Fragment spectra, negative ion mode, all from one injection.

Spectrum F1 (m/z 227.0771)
181.072 (I=100) = C6H13O6- (loss of CH2O2)
168.034 (I=14)
227.077 (I=12) = precursor
182.075 (I=8)
-> Ion formula C7H15O8-; adduct and structure open. Confidence 0.99.

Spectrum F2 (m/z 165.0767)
87.045 (I=100) = C4H7O2- (loss of C2H6O3)
73.029 (I=59) = C3H5O2- (loss of C3H8O3)
71.014 (I=57) = C3H3O2- (loss of C3H10O3)
96.970 (I=47)
81.034 (I=47) = C5H5O- (loss of CH8O4)
59.013 (I=45) = C2H3O2- (loss of C4H10O3)
69.034 (I=38) = C4H5O- (loss of C2H8O4)
85.029 (I=36) = C4H5O2- (loss of C2H8O3)
57.034 (I=35) = C3H5O- (loss of C3H8O4)
165.077 (I=30) = precursor
78.959 (I=30)
117.056 (I=27) = C5H9O3- (loss of CH4O2)
103.040 (I=22) = C4H7O3- (loss of C2H6O2)
147.066 (I=20) = C6H11O4- (loss of H2O)
99.045 (I=18) = C5H7O2- (loss of CH6O3)
96.960 (I=14)
75.009 (I=8) = C2H3O3- (loss of C4H10O2)
58.006 (I=7)
115.040 (I=5) = C5H7O3- (loss of CH6O2)
72.993 (I=5) = C2HO3- (loss of C4H12O2)
89.024 (I=5) = C3H5O3- (loss of C3H8O2)
97.030 (I=4) = C5H5O2- (loss of CH8O3)
-> Ion formula C6H13O5-; adduct and structure open. Confidence 1.00.

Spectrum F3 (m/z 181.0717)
71.014 (I=100) = C3H3O2- (loss of C3H10O4)
136.984 (I=99)
101.024 (I=82) = C4H5O3- (loss of C2H8O3)
92.994 (I=78)
181.072 (I=64) = precursor
89.024 (I=62) = C3H5O3- (loss of C3H8O3)
59.013 (I=36) = C2H3O2- (loss of C4H10O4)
-> Ion formula C6H13O6-; adduct and structure open. Likely class: Organooxygen compounds. Possibly formed in the source. Confidence 1.00.

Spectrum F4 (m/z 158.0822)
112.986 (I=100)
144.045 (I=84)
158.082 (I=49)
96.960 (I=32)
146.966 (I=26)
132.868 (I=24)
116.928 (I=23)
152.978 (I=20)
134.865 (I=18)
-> Not annotated.

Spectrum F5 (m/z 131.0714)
85.066 (I=100) = C5H9O- (loss of CH2O2)
131.071 (I=70) = precursor
69.034 (I=4)
113.061 (I=3)
-> Ion formula C6H11O3-; adduct and structure open. Likely class: Fatty Acyls. Confidence 1.00.

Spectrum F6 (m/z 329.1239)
195.066 (I=100) = C10H11O4- (loss of C5H10O4)
177.056 (I=67) = C10H9O3- (loss of C5H12O5)
151.076 (I=62) = C9H11O2- (loss of C6H10O6)
133.066 (I=52) = C9H9O- (loss of C6H12O7)
-> Ion formula C15H21O8-; adduct and structure open. Confidence 0.97.

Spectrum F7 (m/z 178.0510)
134.061 (I=100) = C8H8NO- (loss of CO2)
92.051 (I=76) = C6H6N- (loss of C3H2O3)
178.051 (I=57) = precursor
136.040 (I=47) = C7H6NO2- (loss of C2H2O)
-> Likely formula C9H9NO3 ([M-H]-, ion C9H8NO3-). Confidence 1.00.
Possible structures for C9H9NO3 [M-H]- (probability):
  N-Acetylanthranilic acid, CC(=O)Nc1ccccc1C(=O)O 0.46
  4-Acetamidobenzoic acid, CC(=O)Nc1ccc(C(=O)O)cc1 0.19
  not listed 0.35

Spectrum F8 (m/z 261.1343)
125.097 (I=100) = C8H13O- (loss of C4H8O5)
187.098 (I=57) = C9H15O4- (loss of C3H6O2)
261.134 (I=35) = precursor
97.066 (I=13) = C6H9O- (loss of C6H12O5)
123.082 (I=6) = C8H11O- (loss of C4H10O5)
169.087 (I=3)
-> Ion formula C12H21O6-; adduct and structure open. Confidence 1.00.

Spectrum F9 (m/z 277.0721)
219.030 (I=100) = C11H7O5- (loss of C3H6O)
191.035 (I=82) = C10H7O4- (loss of C4H6O2)
277.072 (I=71) = precursor
190.027 (I=23) = C10H6O4-•
209.079 (I=22)
123.045 (I=14) = C7H7O2- (loss of C7H6O4)
-> Likely formula C14H14O6 ([M-H]-, ion C14H13O6-). Confidence 0.98.
Possible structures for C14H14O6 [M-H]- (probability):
  Citreoisocoumarin, CC(=O)CC(O)Cc1cc2cc(O)cc(O)c2c(=O)o1 0.23
  not listed 0.77

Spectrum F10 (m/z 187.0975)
125.097 (I=100) = C8H13O- (loss of CH2O3)
187.098 (I=60) = precursor
97.066 (I=15) = C6H9O- (loss of C3H6O3)
123.082 (I=10) = C8H11O- (loss of CH2O2 + H2O)
57.034 (I=5) = C3H5O- (loss of C6H10O3)
-> Neutral formula C9H16O4 ([M-H]-); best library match Azelaic acid, SMILES O=C(O)CCCCCCCC(=O)O. Lipid shorthand: FA 9:1;O2. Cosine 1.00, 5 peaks.

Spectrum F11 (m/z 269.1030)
177.056 (I=100) = C10H9O3- (loss of C3H8O3)
145.087 (I=62) = C7H13O3- (loss of C6H4O3)
269.103 (I=60) = precursor
178.059 (I=11)
195.066 (I=10) = C10H11O4- (loss of C3H6O2)
146.090 (I=5)
-> Ion formula C13H17O6-; adduct and structure open. Confidence 0.97.

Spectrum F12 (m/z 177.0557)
133.066 (I=100) = C9H9O- (loss of CO2)
177.056 (I=32) = precursor
55.018 (I=7) = C3H3O- (loss of C7H6O2)
-> Ion formula C10H9O3-; adduct and structure open. Possibly formed in the source. Confidence 1.00.

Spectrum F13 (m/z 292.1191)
292.119 (I=100) = precursor
176.035 (I=65) = C9H6NO3- (loss of C6H12O2)
192.067 (I=24) = C10H10NO3- (loss of C5H8O2)
148.040 (I=11) = C8H6NO2- (loss of C7H12O3)
190.051 (I=10) = C10H8NO3- (loss of C5H10O2)
-> Likely formula C15H19NO5 ([M-H]-, ion C15H18NO5-). Confidence 0.98.

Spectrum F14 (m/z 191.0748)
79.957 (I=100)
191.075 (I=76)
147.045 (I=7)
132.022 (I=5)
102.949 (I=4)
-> Likely formula C8H16O3S ([M-H]-, ion C8H15O3S-). Likely class: Organic sulfonic acids and derivatives. Confidence 0.94.
Possible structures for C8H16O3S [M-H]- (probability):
  oct-2-ene-1-sulfonic acid, CCCCCC=CCS(=O)(=O)O 0.16
  2-cyclohexylethanesulfonic acid, O=S(=O)(O)CCC1CCCCC1 0.03
  not listed 0.81

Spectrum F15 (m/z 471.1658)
427.177 (I=100) = C24H27O7- (loss of CO2)
383.187 (I=90) = C23H27O5- (loss of C2O4)
73.029 (I=42) = C3H5O2-
471.167 (I=34) = precursor
327.160 (I=31) = C20H23O4- (loss of C5H4O5)
339.196 (I=26) = C22H27O3- (loss of C3O6)
71.014 (I=24) = C3H3O2-
117.020 (I=21) = C4H5O4-
179.072 (I=14) = C10H11O3-
135.082 (I=12) = C9H11O-
281.155 (I=11) = C19H21O2- (loss of C6H6O7)
371.150 (I=11) = C21H23O6- (loss of C4H4O3)
309.150 (I=11) = C20H21O3- (loss of C5H6O6)
251.108 (I=10) = C17H15O2-
-> Ion formula C25H27O9-; adduct and structure open. Confidence 0.98.

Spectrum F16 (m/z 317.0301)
317.030 (I=100) = precursor
299.020 (I=46)
271.025 (I=38)
243.030 (I=28) = C13H7O5- (loss of C2H2O3)
287.020 (I=13)
199.040 (I=11) = C12H7O3- (loss of C3H2O5)
288.028 (I=6) = C14H8O7-•
227.035 (I=6) = C13H7O4- (loss of C2H2O4)
215.035 (I=5) = C12H7O4- (loss of C3H2O4)
171.045 (I=4) = C11H7O2- (loss of C4H2O6)
-> Ion formula C15H9O8-; adduct and structure open. Likely class: Anthracenes. Confidence 1.00.

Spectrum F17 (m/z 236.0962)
236.096 (I=100) = precursor
79.957 (I=33)
172.134 (I=14) = C9H18NO2- (loss of O2S)
126.129 (I=5) = C8H16N- (loss of CH2O4S)
-> Likely formula C9H19NO4S ([M-H]-, ion C9H18NO4S-). Confidence 0.99.
Possible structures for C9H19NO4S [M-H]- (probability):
  (dibutylamino)-oxomethanesulfonic acid, CCCCN(CCCC)C(=O)S(=O)(=O)O 0.11
  not listed 0.89

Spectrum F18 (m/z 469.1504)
425.161 (I=100) = C24H25O7- (loss of CO2)
469.150 (I=89) = precursor
381.171 (I=71) = C23H25O5- (loss of C2O4)
441.156 (I=40) = C24H25O8- (loss of CO)
-> Ion formula C25H25O9-; adduct and structure open. Confidence 0.99.
Possible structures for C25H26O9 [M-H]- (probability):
  Chrysogenolide A, CC1OC(=O)C23C4C5OC(=O)C4(C)CC4C6(CO6)C6=CC(=O)OC(C)(C)C6=CC(OC12O5)C43C 0.12
  not listed 0.88

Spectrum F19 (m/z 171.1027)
171.103 (I=100) = precursor
127.113 (I=98) = C8H15O- (loss of CO2)
99.082 (I=62) = C6H11O- (loss of C3H4O2)
125.097 (I=40) = C8H13O- (loss of CH2O2)
-> Ion formula C9H15O3-; adduct and structure open. Confidence 1.00.

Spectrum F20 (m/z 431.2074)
431.208 (I=100) = precursor
153.056 (I=21) = C8H9O3-
285.150 (I=13) = C18H21O3- (loss of C6H10O4)
113.024 (I=13) = C5H5O3-
271.098 (I=9) = C16H15O4- (loss of C8H16O3)
-> Ion formula C24H31O7-; adduct and structure open. Confidence 0.98.

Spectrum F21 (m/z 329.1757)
329.176 (I=100) = precursor
87.009 (I=39) = C3H3O3-
253.087 (I=8)
229.123 (I=5) = C15H17O2- (loss of C5H8O2)
313.145 (I=5) = C19H21O4- (loss of CH4)
227.108 (I=3) = C15H15O2- (loss of C5H10O2)
-> Likely formula C20H26O4 ([M-H]-, ion C20H25O4-). Confidence 0.98.

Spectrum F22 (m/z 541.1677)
541.170 (I=100) = precursor
117.019 (I=73) = C4H5O4-
473.182 (I=48) = C25H29O9- (loss of CHNaO2)
329.176 (I=39) = C20H25O4-
73.029 (I=12) = C3H5O2-
495.164 (I=12) = C25H28NaO9- (loss of CH2O2)
-> Ion formula C26H30NaO11-; adduct and structure open. This ion alone may not settle the call. Confidence 0.90.
